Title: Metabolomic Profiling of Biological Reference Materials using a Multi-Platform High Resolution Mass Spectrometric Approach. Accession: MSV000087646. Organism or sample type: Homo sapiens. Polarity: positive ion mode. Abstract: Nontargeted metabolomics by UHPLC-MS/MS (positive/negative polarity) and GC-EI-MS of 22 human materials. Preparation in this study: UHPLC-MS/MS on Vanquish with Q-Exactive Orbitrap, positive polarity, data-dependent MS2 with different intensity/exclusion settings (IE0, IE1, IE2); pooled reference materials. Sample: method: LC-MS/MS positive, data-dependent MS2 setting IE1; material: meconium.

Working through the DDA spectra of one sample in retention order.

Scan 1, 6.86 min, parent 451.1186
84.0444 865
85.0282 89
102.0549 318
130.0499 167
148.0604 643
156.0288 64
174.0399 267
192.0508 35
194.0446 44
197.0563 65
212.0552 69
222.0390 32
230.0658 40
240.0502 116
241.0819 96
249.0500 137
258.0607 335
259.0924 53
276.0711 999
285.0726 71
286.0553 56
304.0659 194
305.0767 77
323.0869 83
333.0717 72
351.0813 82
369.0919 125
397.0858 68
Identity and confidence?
Ion C16H23N2O13+, likely [M+H]+ of C16H22N2O13; structure open.
Ranked candidates for C16H22N2O13 [M+H]+: beta-citryl-Glu-Glu, O=C(O)CCC(NC(=O)C(CCC(=O)O)NC(=O)C(O)(CC(=O)O)CC(=O)O)C(=O)O (21%); O=C(O)CCC(NC(=O)C(CCC(=O)O)NC(=O)CC(O)(CC(=O)O)C(=O)O)C(=O)O (in silico) (5%); something else (74%)
Peaks: 369.0919 C15H17N2O9+; 351.0813 C15H15N2O8+; 333.0717 C15H13N2O7+; 323.0869 C14H15N2O7+; 305.0767 C14H13N2O6+; 304.0659 C11H14NO9+; 286.0553 C11H12NO8+; 285.0726 C11H13N2O7+; 276.0711 C10H14NO8+; 259.0924 C10H15N2O6+; 258.0607 C10H12NO7+; 241.0819 C10H13N2O5+; 240.0502 C10H10NO6+; 230.0658 C9H12NO6+; 212.0552 C9H10NO5+; 197.0563 C8H9N2O4+; 194.0446 C9H8NO4+; 174.0399 C6H8NO5+; 156.0288 C6H6NO4+; 148.0604 C5H10NO4+; 130.0499 C5H8NO3+; 102.0549 C4H8NO2+; 85.0282 C4H5O2+; 84.0444 C4H6NO+

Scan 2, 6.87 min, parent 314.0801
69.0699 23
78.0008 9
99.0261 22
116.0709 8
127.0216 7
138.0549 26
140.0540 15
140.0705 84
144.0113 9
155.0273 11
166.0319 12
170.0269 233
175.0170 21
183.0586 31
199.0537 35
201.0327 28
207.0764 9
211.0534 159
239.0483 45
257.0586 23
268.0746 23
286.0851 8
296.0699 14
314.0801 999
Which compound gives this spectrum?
Composition C12H16N3O5S+; not identified further.
Peaks: 314.0801 precursor; 296.0699 C12H14N3O4S+; 268.0746 C11H14N3O3S+; 257.0586 C10H13N2O4S+; 239.0483 C10H11N2O3S+; 211.0534 C9H11N2O2S+; 207.0764 C10H11N2O3+; 201.0327 C7H9N2O3S+; 199.0537 C8H11N2O2S+; 183.0586 C8H11N2OS+; 175.0170 C5H7N2O3S+; 170.0269 C7H8NO2S+; 166.0319 C8H8NOS+; 155.0273 C6H7N2OS+; 140.0705 C7H10NO2+; 138.0549 C7H8NO2+; 99.0261 C5H7S+; 69.0699 C5H9+

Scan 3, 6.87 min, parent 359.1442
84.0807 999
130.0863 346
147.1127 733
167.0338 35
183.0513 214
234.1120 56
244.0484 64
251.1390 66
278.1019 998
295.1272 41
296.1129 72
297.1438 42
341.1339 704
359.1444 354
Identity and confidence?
Ion C15H23N2O8+, likely [M+H]+ of C15H22N2O8; structure open.
Peaks: 359.1444 precursor; 341.1339 C15H21N2O7+; 297.1438 C14H21N2O5+; 296.1129 C14H18NO6+; 278.1019 C14H16NO5+; 251.1390 C13H19N2O3+; 234.1120 C13H16NO3+; 147.1127 C6H15N2O2+; 130.0863 C6H12NO2+; 84.0807 C5H10N+

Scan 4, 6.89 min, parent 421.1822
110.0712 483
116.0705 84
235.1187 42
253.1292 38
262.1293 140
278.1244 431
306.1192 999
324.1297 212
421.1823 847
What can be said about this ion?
Level 3: related to the [M+H]+ ion of Pglu-his-pro, O=C1CCC(C(=O)NC(Cc2cnc[nH]2)C(=O)N2CCCC2C(=O)O)N1, with +C2H3NO (+57.0215 Da). 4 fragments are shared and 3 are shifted. Formula C18H24N6O6, [M+H]+. The formula is firmer than the structure.
Peaks: 421.1823 precursor; 324.1297 C13H18N5O5+; 306.1192 C13H16N5O4+; 278.1244 C12H16N5O3+; 235.1187 C11H15N4O2+; 116.0705 C5H10NO2+; 110.0712 C5H8N3+

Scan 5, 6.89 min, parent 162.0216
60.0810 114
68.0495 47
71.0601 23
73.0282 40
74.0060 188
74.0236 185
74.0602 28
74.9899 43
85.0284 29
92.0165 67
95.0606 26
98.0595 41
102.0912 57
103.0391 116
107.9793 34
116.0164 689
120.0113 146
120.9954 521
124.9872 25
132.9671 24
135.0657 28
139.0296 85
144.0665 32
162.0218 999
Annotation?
Composition C5H8NO3S+; not identified further. Likely class: Carboxylic acids and derivatives.
Peaks: 162.0218 precursor; 120.9954 C3H5O3S+; 120.0113 C3H6NO2S+; 116.0164 C4H6NOS+; 103.0391 C4H7O3+; 98.0595 C5H8NO+; 92.0165 C2H6NOS+; 85.0284 C4H5O2+; 74.9899 C2H3OS+; 74.0602 C3H8NO+; 74.0236 C2H4NO2+; 74.0060 C2H4NS+; 73.0282 C3H5O2+; 68.0495 C4H6N+

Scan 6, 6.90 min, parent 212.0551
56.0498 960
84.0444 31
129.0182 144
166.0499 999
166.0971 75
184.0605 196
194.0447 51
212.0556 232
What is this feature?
Composition C9H10NO5+; not identified further.
Peaks: 212.0556 precursor; 194.0447 C9H8NO4+; 184.0605 C8H10NO4+; 166.0499 C8H8NO3+; 129.0182 C5H5O4+; 56.0498 C3H6N+

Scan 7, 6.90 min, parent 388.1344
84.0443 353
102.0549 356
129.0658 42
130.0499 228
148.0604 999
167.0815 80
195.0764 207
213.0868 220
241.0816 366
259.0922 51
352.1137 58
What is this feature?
Ion C15H22N3O9+, likely [M+H]+ of C15H21N3O9; structure open.
Ranked candidates: O=C(O)CCC(NC(=O)C(CCC(=O)O)NC(=O)C1CCC(=O)N1)C(=O)O as [M+H]+ (in silico) (15%); H-Glu-Glu-Glu-OH, NC(CCC(=O)O)C(=O)NC(CCC(=O)O)C(=O)NC(CCC(=O)O)C(=O)O as [M+H-H2O]+ (11%); something else (74%)
Peaks: 352.1137 C15H18N3O7+; 259.0922 C10H15N2O6+; 241.0816 C10H13N2O5+; 213.0868 C9H13N2O4+; 195.0764 C9H11N2O3+; 167.0815 C8H11N2O2+; 148.0604 C5H10NO4+; 130.0499 C5H8NO3+; 129.0658 C5H9N2O2+; 102.0549 C4H8NO2+; 84.0443 C4H6NO+

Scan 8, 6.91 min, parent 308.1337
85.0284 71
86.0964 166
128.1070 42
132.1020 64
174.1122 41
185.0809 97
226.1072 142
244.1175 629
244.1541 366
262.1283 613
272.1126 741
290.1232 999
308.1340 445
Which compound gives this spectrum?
Level 3: related to the [M+H]+ ion of a known compound, CC(C)CC(NC(C=O)C(O)C(O)C(O)CO)C(=O)O, with +O -H2 (+13.9793 Da). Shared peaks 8, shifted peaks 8. Formula C12H21NO8, [M+H]+. The scaffold is a hypothesis.
Peaks: 308.1340 precursor; 290.1232 C12H20NO7+; 272.1126 C12H18NO6+; 262.1283 C11H20NO6+; 244.1175 C11H18NO5+; 226.1072 C11H16NO4+; 174.1122 C8H16NO3+; 132.1020 C6H14NO2+; 128.1070 C7H14NO+; 86.0964 C5H12N+; 85.0284 C4H5O2+

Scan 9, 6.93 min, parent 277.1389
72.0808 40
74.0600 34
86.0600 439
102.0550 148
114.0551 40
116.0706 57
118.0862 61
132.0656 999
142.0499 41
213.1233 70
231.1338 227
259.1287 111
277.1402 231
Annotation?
Ion C11H21N2O6+, likely [M+H]+ of C11H20N2O6; structure open.
Peaks: 277.1402 precursor; 259.1287 C11H19N2O5+; 231.1338 C10H19N2O4+; 213.1233 C10H17N2O3+; 142.0499 C6H8NO3+; 132.0656 C5H10NO3+; 118.0862 C5H12NO2+; 116.0706 C5H10NO2+; 114.0551 C5H8NO2+; 102.0550 C4H8NO2+; 86.0600 C4H8NO+

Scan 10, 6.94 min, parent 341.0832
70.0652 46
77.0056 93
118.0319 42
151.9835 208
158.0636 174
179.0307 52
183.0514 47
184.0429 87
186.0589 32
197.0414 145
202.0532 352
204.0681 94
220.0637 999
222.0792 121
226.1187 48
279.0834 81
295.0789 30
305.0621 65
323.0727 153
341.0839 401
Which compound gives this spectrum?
Ion C11H21N2O6S2+, likely [M+H]+ of C11H20N2O6S2; structure open.
Peaks: 341.0839 precursor; 323.0727 C11H19N2O5S2+; 305.0621 C11H17N2O4S2+; 279.0834 C10H19N2O3S2+; 222.0792 C8H16NO4S+; 220.0637 C8H14NO4S+; 204.0681 C8H14NO3S+; 202.0532 C8H12NO3S+; 197.0414 C5H13N2O2S2+; 184.0429 C8H10NO2S+; 183.0514 C6H15O2S2+; 179.0307 C5H11N2OS2+; 158.0636 C7H12NOS+; 151.9835 C3H6NO2S2+; 118.0319 C4H8NOS+; 77.0056 C2H5OS+; 70.0652 C4H8N+

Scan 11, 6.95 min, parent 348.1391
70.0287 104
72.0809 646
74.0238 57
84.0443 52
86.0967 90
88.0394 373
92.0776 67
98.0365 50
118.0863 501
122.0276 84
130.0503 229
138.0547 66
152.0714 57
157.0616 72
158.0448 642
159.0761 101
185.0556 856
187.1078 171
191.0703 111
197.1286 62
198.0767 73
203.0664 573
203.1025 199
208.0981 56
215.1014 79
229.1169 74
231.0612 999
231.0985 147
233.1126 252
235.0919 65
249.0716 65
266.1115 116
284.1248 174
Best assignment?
Ion C13H22N3O8+, likely [M+H]+ of C13H21N3O8; structure open.
Ranked candidates for C13H21N3O8 [M+H]+: Asp-Asp-Val, CC(C)C(NC(=O)C(CC(=O)O)NC(=O)C(N)CC(=O)O)C(=O)O (47%); something else (53%)
Peaks: 284.1248 C12H18N3O5+; 249.0716 C8H13N2O7+; 235.0919 C8H15N2O6+; 233.1126 C9H17N2O5+; 231.0985 C9H15N2O5+; 231.0612 C8H11N2O6+; 203.1025 C8H15N2O4+; 203.0664 C7H11N2O5+; 198.0767 C9H12NO4+; 197.1286 C10H17N2O2+; 191.0703 C11H11O3+; 187.1078 C8H15N2O3+; 185.0556 C7H9N2O4+; 159.0761 C6H11N2O3+; 158.0448 C6H8NO4+; 157.0616 C6H9N2O3+; 152.0714 C8H10NO2+; 138.0547 C7H8NO2+; 130.0503 C5H8NO3+; 118.0863 C5H12NO2+; 88.0394 C3H6NO2+; 86.0967 C5H12N+; 84.0443 C4H6NO+; 74.0238 C2H4NO2+; 72.0809 C4H10N+; 70.0287 C3H4NO+

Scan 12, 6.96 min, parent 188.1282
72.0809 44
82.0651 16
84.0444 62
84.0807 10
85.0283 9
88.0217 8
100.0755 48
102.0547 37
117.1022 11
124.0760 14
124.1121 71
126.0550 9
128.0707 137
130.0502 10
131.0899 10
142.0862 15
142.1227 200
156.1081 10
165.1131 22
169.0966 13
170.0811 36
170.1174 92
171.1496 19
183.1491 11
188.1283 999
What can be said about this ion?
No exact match. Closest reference: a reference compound, CCCNC(CCC(=O)O)C(=O)O ([M+H]+ 190.1074), shifted by -1.9793 (+CH2 -O). (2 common, 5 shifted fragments) That gives C9H17NO3 ([M+H]+). The scaffold is a hypothesis.
Peaks: 188.1283 precursor; 170.1174 C9H16NO2+; 142.1227 C8H16NO+; 130.0502 C5H8NO3+; 128.0707 C6H10NO2+; 124.1121 C8H14N+; 102.0547 C4H8NO2+; 100.0755 C5H10NO+; 85.0283 C4H5O2+; 84.0444 C4H6NO+; 82.0651 C5H8N+
